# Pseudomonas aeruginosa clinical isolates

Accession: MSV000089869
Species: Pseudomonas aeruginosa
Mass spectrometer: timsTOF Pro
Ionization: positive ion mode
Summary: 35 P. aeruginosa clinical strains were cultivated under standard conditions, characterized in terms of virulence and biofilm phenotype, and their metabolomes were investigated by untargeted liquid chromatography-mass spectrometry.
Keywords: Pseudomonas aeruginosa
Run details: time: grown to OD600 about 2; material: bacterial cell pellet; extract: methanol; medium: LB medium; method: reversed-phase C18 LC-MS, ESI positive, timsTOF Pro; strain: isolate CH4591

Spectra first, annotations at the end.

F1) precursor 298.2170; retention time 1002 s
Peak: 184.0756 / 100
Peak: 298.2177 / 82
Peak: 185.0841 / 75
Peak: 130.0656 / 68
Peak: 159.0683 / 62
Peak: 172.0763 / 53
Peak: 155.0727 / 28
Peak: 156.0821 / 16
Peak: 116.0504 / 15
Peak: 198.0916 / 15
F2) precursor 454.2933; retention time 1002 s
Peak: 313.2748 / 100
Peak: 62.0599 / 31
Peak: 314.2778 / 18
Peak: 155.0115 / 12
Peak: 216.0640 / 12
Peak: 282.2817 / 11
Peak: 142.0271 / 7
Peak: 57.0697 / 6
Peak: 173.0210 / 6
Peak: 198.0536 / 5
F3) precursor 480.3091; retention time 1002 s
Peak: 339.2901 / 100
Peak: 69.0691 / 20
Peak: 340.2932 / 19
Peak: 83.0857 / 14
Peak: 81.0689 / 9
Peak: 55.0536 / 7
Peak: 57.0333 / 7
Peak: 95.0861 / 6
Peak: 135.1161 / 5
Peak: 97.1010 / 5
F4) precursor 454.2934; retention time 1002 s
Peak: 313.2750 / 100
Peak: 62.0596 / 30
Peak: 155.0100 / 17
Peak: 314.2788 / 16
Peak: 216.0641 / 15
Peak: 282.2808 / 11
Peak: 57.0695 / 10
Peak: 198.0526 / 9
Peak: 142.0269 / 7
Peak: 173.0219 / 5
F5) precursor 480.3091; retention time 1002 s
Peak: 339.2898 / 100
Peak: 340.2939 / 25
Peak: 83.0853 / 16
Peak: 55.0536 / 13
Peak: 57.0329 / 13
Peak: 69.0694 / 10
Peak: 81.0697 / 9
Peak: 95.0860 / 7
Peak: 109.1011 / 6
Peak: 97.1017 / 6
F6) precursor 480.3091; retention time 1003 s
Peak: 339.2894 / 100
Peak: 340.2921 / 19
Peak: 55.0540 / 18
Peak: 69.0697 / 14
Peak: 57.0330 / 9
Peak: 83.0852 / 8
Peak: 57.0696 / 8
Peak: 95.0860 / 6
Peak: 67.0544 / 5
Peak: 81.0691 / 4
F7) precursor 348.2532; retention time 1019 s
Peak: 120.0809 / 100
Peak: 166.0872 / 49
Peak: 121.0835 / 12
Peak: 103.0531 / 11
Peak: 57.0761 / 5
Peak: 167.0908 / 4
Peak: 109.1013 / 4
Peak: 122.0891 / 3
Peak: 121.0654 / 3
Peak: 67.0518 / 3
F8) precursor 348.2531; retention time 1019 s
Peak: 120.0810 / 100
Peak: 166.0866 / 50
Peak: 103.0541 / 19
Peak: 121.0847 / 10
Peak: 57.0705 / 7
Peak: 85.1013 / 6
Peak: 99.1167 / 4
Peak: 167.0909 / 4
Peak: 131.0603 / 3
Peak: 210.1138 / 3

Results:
F1 (298.2170): Level 4: C20H28NO+.
Peak formulas, by exact mass: 298.2177: C20H28NO+ (precursor) | 198.0916: C13H12NO+ | 185.0841: C12H11NO+• | 184.0756: C12H10NO+ | 172.0763: C11H10NO+ | 159.0683: C10H9NO+• | 155.0727: C11H9N+• | 130.0656: C9H8N+ | 116.0504: C8H6N+
F2 (454.2933): LPE 16:0, C21H44NO7P, [M+H]+; lysophosphatidylethanolamine by its class-specific fragments.
Peak formulas, by exact mass: 313.2748: C19H37O3+ | 216.0640: C5H15NO6P+ | 198.0536: C5H13NO5P+ | 173.0210: C3H10O6P+ | 155.0115: C3H8O5P+ | 142.0271: C2H9NO4P+ | 62.0599: C2H8NO+ | 57.0697: C4H9+
F3 (480.3091): Fragments are those of a lysophosphatidylethanolamine. Mass fits LPE 18:1, C23H46NO7P, as [M+H]+.
Peak formulas, by exact mass: 339.2901: C21H39O3+ | 135.1161: C10H15+ | 97.1010: C7H13+ | 95.0861: C7H11+ | 83.0857: C6H11+ | 69.0691: C5H9+ | 57.0333: C3H5O+ | 55.0536: C4H7+
F4 (454.2934): Level 3: LPE 16:0 | C21H44NO7P | [M+H]+. The spectrum gives chain length, not branching or attachment site.
Peak formulas, by exact mass: 313.2750: C19H37O3+ | 282.2808: C18H36NO+ | 216.0641: C5H15NO6P+ | 198.0526: C5H13NO5P+ | 173.0219: C3H10O6P+ | 155.0100: C3H8O5P+ | 142.0269: C2H9NO4P+ | 62.0596: C2H8NO+ | 57.0695: C4H9+
F5 (480.3091): Lipid: LPE 18:1 (C23H46NO7P, [M+H]+).
Peak formulas, by exact mass: 339.2898: C21H39O3+ | 109.1011: C8H13+ | 97.1017: C7H13+ | 95.0860: C7H11+ | 83.0853: C6H11+ | 81.0697: C6H9+ | 69.0694: C5H9+ | 57.0329: C3H5O+ | 55.0536: C4H7+
F6 (480.3091): Lipid: LPE 18:1 (C23H46NO7P, [M+H]+).
Peak formulas, by exact mass: 339.2894: C21H39O3+ | 95.0860: C7H11+ | 83.0852: C6H11+ | 81.0691: C6H9+ | 69.0697: C5H9+ | 67.0544: C5H7+ | 57.0696: C4H9+ | 57.0330: C3H5O+ | 55.0540: C4H7+
F7 (348.2532): C21H33NO3, seen as [M+H]+. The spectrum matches N-Dodecanoylphenylalanine, CCCCCCCCCCCC(=O)NC(Cc1ccccc1)C(=O)O (MSI level 2). Chain isomers are possible.
Peak formulas, by exact mass: 166.0872: C9H12NO2+ | 120.0809: C8H10N+ | 109.1013: C8H13+
F8 (348.2531): Tentative: N-Dodecanoylphenylalanine (C21H33NO3, [M+H]+), C(CCCCCCCCCC)C(=O)NC(Cc1ccccc1)C(=O)O, or a close isomer. Chain, branch and double-bond positions are not determined.
Peak formulas, by exact mass: 166.0866: C9H12NO2+ | 120.0810: C8H10N+ | 103.0541: C8H7+
